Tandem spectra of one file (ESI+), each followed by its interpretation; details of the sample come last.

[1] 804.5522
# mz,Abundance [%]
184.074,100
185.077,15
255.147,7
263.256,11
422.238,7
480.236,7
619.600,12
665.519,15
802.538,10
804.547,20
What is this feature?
phosphatidylcholine; PC 38:7; C46H78NO8P; [M+H]+. Observed at 9.2 min.
Assigned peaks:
  804.547 C46H79NO8P+ precursor
  184.074 C5H15NO4P+

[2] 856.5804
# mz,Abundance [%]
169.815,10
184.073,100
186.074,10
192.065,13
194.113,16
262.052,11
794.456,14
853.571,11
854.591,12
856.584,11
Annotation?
Lipid: PC 42:9 (C50H82NO8P, [M+H]+). Only the total of carbons and double bonds is known. Observed at 9.7 min.
Assigned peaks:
  856.584 C50H83NO8P+ precursor
  192.065 C10H10NO3+
  184.073 C5H15NO4P+

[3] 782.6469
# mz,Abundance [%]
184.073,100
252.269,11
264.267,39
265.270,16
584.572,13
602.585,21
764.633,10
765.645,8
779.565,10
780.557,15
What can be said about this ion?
Fragments are those of a hexosylceramide. Mass fits HexCer 18:1;O2/22:1, C46H87NO8, as [M+H]+. Observed at 9.9 min.
Assigned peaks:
  602.585 C40H76NO2+
  264.267 C18H34N+
  252.269 C17H34N+

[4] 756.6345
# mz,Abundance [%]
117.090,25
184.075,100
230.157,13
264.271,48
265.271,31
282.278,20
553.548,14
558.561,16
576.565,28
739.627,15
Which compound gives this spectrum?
Lipid: HexCer 18:1;O2/20:0 (C44H85NO8, [M+H]+). Observed at 10.1 min.
Assigned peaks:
  576.565 C42H72+•
  558.561 C38H72NO+
  282.278 C18H36NO+
  117.090 C6H13O2+

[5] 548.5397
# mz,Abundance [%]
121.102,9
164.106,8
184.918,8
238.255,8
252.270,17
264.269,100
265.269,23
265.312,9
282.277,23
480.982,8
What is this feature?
Fragments are those of a ceramide. Mass fits Cer 18:1;O2/18:0, C36H71NO3, as [M+H-H2O]+. Observed at 11.2 min.
Assigned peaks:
  282.277 C18H36NO+
  264.269 C18H34N+
  252.270 C17H34N+
  121.102 C9H13+

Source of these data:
Species: Mus musculus
Instrument: maXis
Preparation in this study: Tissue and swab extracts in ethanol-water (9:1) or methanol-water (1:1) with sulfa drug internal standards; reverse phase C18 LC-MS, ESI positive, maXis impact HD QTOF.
This injection: sex: female; method: extraction methanol-water (1:1); C18 positive ESI; genotype: specific pathogen free; extract: methanol-water (1:1); health: healthy
Study: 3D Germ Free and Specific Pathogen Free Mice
Tags: mouse
